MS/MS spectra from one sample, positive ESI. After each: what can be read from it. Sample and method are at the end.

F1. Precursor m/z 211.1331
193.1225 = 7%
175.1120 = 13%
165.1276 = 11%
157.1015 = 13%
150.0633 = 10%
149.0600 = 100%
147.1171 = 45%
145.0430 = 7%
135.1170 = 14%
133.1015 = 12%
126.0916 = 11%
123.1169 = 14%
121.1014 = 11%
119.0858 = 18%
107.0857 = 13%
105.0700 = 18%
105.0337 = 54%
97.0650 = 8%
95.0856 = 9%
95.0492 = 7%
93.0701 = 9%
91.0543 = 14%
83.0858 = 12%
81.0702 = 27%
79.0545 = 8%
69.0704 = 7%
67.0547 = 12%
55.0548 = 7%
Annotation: Ion formula C12H19O3+; adduct and structure open. RT = 3.0 min.
Peak assignments: 55.0548 C4H7+ (C8H12O3 lost); 67.0547 C5H7+ (C7H12O3 lost); 69.0704 C5H9+ (C7H10O3 lost); 79.0545 C6H7+ (C6H12O3 lost); 81.0702 C6H9+ (C6H10O3 lost); 83.0858 C6H11+ (C6H8O3 lost); 91.0543 C7H7+ (C5H12O3 lost); 93.0701 C7H9+ (C5H10O3 lost); 95.0492 C6H7O+ (C6H12O2 lost); 95.0856 C7H11+ (C5H8O3 lost); 97.0650 C6H9O+ (C6H10O2 lost); 105.0337 C7H5O+ (C5H14O2 lost); 105.0700 C8H9+ (C4H10O3 lost); 107.0857 C8H11+ (C4H8O3 lost); 119.0858 C9H11+ (C3H8O3 lost); 123.1169 C9H15+ (C3H4O3 lost); 133.1015 C10H13+ (C2H6O3 lost); 135.1170 C10H15+ (C2H4O3 lost); 147.1171 C11H15+ (CH2O2 + H2O lost); 149.0600 C9H9O2+ (C3H10O lost); 157.1015 C12H13+ (3 H2O lost); 165.1276 C11H17O+ (CH2O2 lost); 175.1120 C12H15O+ (2 H2O lost); 193.1225 C12H17O2+ (H2O lost)

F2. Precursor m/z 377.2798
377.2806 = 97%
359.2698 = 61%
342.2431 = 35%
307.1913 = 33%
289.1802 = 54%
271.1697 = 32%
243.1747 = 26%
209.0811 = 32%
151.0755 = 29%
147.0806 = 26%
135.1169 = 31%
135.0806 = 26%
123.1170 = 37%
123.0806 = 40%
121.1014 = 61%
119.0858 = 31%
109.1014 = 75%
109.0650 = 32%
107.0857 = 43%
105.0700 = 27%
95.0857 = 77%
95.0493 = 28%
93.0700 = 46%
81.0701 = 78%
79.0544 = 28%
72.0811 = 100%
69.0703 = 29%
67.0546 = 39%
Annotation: Tentative composition C22H37N2O3+. Another ion of the same compound would help confirm this. RT = 3.0 min.
Peak assignments: 67.0546 C5H7+; 69.0703 C5H9+; 72.0811 C4H10N+; 79.0544 C6H7+; 81.0701 C6H9+; 93.0700 C7H9+; 95.0493 C6H7O+; 95.0857 C7H11+; 105.0700 C8H9+; 107.0857 C8H11+; 109.0650 C7H9O+; 109.1014 C8H13+; 119.0858 C9H11+; 123.0806 C8H11O+; 123.1170 C9H15+; 135.0806 C9H11O+; 135.1169 C10H15+; 147.0806 C10H11O+; 151.0755 C9H11O2+; 243.1747 C17H23O+ (C5H14N2O2 lost); 289.1802 C18H25O3+ (C4H12N2 lost); 342.2431 C22H32NO2+ (H2O + NH3 lost); 359.2698 C22H35N2O2+ (H2O lost); 377.2806 C22H37N2O3+ precursor

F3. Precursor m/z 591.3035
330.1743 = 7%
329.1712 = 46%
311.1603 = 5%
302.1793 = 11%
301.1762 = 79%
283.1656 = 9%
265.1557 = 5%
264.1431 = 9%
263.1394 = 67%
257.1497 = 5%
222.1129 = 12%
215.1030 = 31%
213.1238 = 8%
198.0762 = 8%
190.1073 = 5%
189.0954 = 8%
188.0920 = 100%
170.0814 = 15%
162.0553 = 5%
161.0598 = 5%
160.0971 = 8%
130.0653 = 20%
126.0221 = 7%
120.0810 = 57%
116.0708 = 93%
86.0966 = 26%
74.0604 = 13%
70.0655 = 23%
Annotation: Ion C29H43N4O9+, likely [M+H]+ of C29H42N4O9; structure open. Likely class: Carboxylic acids and derivatives. RT = 3.0 min.
Peak assignments: 70.0655 C4H8N+; 74.0604 C3H8NO+; 86.0966 C5H12N+; 116.0708 C5H10NO2+; 120.0810 C8H10N+; 130.0653 C9H8N+; 160.0971 C7H14NO3+; 161.0598 C10H9O2+; 162.0553 C9H8NO2+; 170.0814 C8H12NO3+; 188.0920 C8H14NO4+; 190.1073 C8H16NO4+; 198.0762 C9H12NO4+; 213.1238 C10H17N2O3+; 215.1030 C9H15N2O4+; 222.1129 C12H16NO3+; 257.1497 C12H21N2O4+; 263.1394 C14H19N2O3+; 265.1557 C14H21N2O3+; 283.1656 C14H23N2O4+; 301.1762 C14H25N2O5+; 311.1603 C15H23N2O5+; 329.1712 C15H25N2O6+

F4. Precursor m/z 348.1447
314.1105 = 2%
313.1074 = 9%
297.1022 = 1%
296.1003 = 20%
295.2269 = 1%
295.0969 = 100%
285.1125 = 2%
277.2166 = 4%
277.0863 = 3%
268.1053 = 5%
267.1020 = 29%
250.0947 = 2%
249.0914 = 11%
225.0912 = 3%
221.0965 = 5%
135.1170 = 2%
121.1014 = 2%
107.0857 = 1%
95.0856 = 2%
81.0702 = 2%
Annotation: Ion C18H22NO6+, likely [M+NH4]+ of C18H18O6; structure open. RT = 3.0 min.
Possible structures for C18H18O6 [M+NH4]+ (probability): O=C(O)CCc1ccc(O)c(-c2cc(CCC(=O)O)ccc2O)c1 0.21; 2,2-bis(3-hydroxyphenyl)hexanedioic acid, O=C(O)CCCC(C(=O)O)(c1cccc(O)c1)c1cccc(O)c1 0.05; something else 0.74
Peak assignments: 221.0965 C16H13O+ (C2H9NO5 lost); 249.0914 C17H13O2+ (CH9NO4 lost); 267.1020 C17H15O3+ (CH7NO3 lost); 295.0969 C18H15O4+ (2 H2O + NH3 lost); 313.1074 C18H17O5+ (H2O + NH3 lost)

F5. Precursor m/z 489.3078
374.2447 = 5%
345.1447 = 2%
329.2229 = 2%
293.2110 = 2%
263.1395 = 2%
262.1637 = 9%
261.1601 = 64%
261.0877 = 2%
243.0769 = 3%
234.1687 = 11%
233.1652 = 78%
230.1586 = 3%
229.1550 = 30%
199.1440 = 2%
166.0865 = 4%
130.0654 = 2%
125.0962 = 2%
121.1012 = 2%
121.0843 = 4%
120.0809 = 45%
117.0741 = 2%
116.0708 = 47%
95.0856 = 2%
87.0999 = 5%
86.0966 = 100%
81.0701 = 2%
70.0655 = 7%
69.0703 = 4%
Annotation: Ion C26H41N4O5+, likely [M+H]+ of C26H40N4O5; structure open. RT = 3.1 min.
Possible structures for C26H40N4O5 [M+H]+ (probability): CCC(C)C(N)C(=O)NC(Cc1ccccc1)C(=O)NC(C(=O)N1CCCC1C(=O)O)C(C)CC (in silico) 0.09; CCC(C)C(N)C(=O)NC(Cc1ccccc1)C(=O)NC(CC(C)C)C(=O)N1CCCC1C(=O)O (in silico) 0.03; CCC(C)C(NC(=O)C(Cc1ccccc1)NC(=O)C(N)CC(C)C)C(=O)N1CCCC1C(=O)O (in silico) 0.03; something else 0.85
Peak assignments: 69.0703 C5H9+; 70.0655 C4H8N+; 86.0966 C5H12N+; 116.0708 C5H10NO2+; 120.0809 C8H10N+; 166.0865 C9H12NO2+; 229.1550 C11H21N2O3+; 233.1652 C14H21N2O+; 261.1601 C15H21N2O2+; 374.2447 C21H32N3O3+ (C5H9NO2 lost)

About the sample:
Species: Mus musculus
Acquired on: Q Exactive
Material: feces
Method: C18 positive mode DDA Q Exactive
Study: Maternal Infant Mouse Antibiotics
Keywords: antibiotics, milk
Accession: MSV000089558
